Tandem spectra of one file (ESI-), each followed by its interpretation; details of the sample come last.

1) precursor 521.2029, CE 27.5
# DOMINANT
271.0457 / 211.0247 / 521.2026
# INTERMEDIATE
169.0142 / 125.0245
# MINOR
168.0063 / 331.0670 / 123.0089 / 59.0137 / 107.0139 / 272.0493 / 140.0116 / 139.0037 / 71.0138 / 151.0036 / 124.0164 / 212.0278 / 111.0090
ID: Peaks explained: 271.0457 C11H11O8-, 211.0247 C9H7O6-, 169.0142 C7H5O5-, 125.0245 C6H5O3-. Ion C26H33O11-, likely [M-H]- of C26H34O11; structure open. Class: Fatty Acyls.
Chance of each structure for C26H34O11 [M-H]-: 0.23 CC1=CC(=O)CC(C)(C)C1C=CC(C)OC1OC(COC(=O)c2cc(O)c(O)c(O)c2)C(O)C(O)C1O; 0.77 none of these

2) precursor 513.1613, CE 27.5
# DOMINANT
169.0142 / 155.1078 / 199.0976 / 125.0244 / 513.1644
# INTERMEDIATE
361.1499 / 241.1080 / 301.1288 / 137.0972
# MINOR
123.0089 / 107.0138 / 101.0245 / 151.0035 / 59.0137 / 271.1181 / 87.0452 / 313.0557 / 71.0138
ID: Fragment formulas: 199.0976 C10H15O4-, 169.0142 C7H5O5-, 155.1078 C9H15O2-. Ion C23H29O13-, likely [M-H]- of C23H30O13; structure open.

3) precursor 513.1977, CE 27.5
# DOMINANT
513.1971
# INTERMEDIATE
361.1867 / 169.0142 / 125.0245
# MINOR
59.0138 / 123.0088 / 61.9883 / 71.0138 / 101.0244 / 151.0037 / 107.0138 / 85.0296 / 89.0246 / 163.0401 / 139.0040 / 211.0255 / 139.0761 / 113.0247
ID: Assigned ions: 361.1867 C17H29O8-, 169.0142 C7H5O5-. Ion formula C24H33O12-; adduct and structure open.

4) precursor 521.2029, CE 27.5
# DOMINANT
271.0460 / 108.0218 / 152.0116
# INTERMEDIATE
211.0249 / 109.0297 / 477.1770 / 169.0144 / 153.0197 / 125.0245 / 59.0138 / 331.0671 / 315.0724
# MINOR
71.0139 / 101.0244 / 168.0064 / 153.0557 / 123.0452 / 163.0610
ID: Ion C26H33O11-, likely [M-H]- of C26H34O11; structure open.
Chance of each structure for C26H34O11 [M-H]-: 0.43 CC1=CC(=O)CC(C)(C)C1C=CC(C)OC1OC(COC(=O)c2cc(O)c(O)c(O)c2)C(O)C(O)C1O; 0.03 CC(C=CC1C2(C)COC1(C)CC(=O)C2)OC1OC(COC(=O)c2ccc(O)c(O)c2)C(O)C(O)C1O (in silico); 0.54 none of these

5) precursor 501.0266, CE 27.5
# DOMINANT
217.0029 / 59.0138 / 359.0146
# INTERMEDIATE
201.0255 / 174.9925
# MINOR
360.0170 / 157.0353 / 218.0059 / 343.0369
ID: Unassigned.

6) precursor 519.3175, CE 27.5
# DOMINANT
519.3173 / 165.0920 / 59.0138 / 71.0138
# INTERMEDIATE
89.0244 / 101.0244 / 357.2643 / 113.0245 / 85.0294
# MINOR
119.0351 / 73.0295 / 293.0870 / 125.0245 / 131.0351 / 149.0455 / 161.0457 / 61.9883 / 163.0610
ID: Fragments: 165.0920 C10H13O2-, 89.0244 C3H5O3-, 71.0138 C3H3O2-, 59.0138 C2H3O2-. Ion formula C26H47O10-; adduct and structure open.

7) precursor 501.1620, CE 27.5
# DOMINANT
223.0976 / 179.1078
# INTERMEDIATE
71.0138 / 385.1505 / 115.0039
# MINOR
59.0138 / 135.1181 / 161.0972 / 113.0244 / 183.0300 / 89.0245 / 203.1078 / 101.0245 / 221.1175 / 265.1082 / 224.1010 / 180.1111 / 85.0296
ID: Fragments: 223.0976 C12H15O4-, 179.1078 C11H15O2-. Ion formula C22H29O13-; adduct and structure open.

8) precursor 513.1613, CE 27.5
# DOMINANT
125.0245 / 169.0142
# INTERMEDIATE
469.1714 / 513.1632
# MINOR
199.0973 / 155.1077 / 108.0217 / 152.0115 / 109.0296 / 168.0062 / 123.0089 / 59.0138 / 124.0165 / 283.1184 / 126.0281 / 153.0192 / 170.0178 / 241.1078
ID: Fragments: 469.1714 C22H29O11-, 169.0142 C7H5O5-, 125.0245 C6H5O3-. Ion C23H29O13-, likely [M-H]- of C23H30O13; structure open.

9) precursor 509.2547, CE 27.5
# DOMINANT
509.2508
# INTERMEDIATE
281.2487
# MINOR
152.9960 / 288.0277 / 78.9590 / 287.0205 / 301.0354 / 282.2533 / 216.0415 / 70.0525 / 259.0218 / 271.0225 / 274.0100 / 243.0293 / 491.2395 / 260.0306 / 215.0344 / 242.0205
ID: Not annotated.

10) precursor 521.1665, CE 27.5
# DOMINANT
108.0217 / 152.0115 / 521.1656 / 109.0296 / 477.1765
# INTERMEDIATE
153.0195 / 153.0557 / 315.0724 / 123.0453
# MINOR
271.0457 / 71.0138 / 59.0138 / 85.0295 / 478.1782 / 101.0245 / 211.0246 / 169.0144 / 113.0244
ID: Fragment formulas: 477.1765 C24H29O10-, 153.0195 C7H5O4-, 109.0296 C6H5O2-. Ion C25H29O12-, likely [M-H]- of C25H30O12; structure open.

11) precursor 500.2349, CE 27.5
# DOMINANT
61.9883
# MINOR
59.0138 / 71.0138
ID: Formula only (level 4): ion C20H38NO13-; adduct uncertain.

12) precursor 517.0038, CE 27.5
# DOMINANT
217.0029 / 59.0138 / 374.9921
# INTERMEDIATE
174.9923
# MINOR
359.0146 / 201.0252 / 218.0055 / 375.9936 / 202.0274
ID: Not annotated.

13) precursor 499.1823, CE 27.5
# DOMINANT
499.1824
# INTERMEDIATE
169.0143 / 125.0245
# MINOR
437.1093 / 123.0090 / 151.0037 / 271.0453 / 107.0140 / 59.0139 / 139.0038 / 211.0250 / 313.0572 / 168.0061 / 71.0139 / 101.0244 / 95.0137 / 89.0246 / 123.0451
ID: Assigned ions: 437.1093 C20H21O11-, 313.0572 C13H13O9-, 211.0250 C9H7O6-, 169.0143 C7H5O5-, 125.0245 C6H5O3-, 59.0139 C2H3O2-. Ion C23H31O12-, likely [M-H]- of C23H32O12; structure open.

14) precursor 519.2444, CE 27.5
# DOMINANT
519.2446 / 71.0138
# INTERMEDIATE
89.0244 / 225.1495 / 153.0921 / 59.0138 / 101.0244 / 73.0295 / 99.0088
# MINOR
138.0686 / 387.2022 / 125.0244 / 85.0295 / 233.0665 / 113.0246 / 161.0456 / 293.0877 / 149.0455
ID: Assigned ions: 89.0244 C3H5O3-, 71.0138 C3H3O2-. Ion formula C24H39O12-; adduct and structure open.

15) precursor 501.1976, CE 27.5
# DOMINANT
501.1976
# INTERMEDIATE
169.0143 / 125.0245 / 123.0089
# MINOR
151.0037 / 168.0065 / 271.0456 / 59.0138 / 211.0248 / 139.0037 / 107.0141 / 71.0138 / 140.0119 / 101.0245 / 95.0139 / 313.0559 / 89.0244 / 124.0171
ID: Assigned ions: 271.0456 C11H11O8-, 169.0143 C7H5O5-, 125.0245 C6H5O3-, 59.0138 C2H3O2-. Ion C23H33O12-, likely [M-H]- of C23H34O12; structure open.

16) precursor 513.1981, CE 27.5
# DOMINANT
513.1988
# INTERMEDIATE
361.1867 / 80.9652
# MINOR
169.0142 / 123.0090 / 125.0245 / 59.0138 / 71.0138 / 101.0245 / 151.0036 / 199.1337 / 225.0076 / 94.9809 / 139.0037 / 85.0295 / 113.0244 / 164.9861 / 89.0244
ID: Assigned ions: 361.1867 C17H29O8-, 169.0142 C7H5O5-, 125.0245 C6H5O3-. Ion C24H33O12-, likely [M-H]- of C24H34O12; structure open.

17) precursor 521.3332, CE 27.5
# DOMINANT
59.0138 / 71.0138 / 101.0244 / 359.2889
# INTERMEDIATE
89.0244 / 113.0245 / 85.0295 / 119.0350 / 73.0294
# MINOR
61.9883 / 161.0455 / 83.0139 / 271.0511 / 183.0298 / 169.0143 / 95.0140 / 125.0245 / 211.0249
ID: Main product ions: 71.0138 C3H3O2-, 59.0138 C2H3O2-. Ion formula C26H49O10-; adduct and structure open.

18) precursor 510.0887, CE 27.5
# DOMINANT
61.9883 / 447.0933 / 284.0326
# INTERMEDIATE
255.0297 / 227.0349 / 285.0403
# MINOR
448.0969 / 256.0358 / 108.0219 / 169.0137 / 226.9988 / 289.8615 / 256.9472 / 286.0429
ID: Not annotated.

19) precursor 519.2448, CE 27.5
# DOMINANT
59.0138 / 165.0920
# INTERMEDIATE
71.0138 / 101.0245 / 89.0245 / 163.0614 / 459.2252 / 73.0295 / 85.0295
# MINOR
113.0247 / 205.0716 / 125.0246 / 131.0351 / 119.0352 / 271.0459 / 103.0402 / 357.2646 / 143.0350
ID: Assigned ions: 165.0920 C10H13O2-, 163.0614 C6H11O5-, 101.0245 C4H5O3-, 89.0245 C3H5O3-, 71.0138 C3H3O2-, 59.0138 C2H3O2-. Ion formula C24H39O12-; adduct and structure open.

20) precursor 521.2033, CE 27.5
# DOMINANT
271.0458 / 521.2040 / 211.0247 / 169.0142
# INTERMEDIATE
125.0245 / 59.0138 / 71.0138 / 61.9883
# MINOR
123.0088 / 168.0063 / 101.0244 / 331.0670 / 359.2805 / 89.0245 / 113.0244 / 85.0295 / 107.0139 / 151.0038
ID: Ion formula C26H33O11-; adduct and structure open. Class: Fatty Acyls.

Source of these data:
Source given for the study: Toxicodendron succedaneum
Acquired on: Q Exactive
Project: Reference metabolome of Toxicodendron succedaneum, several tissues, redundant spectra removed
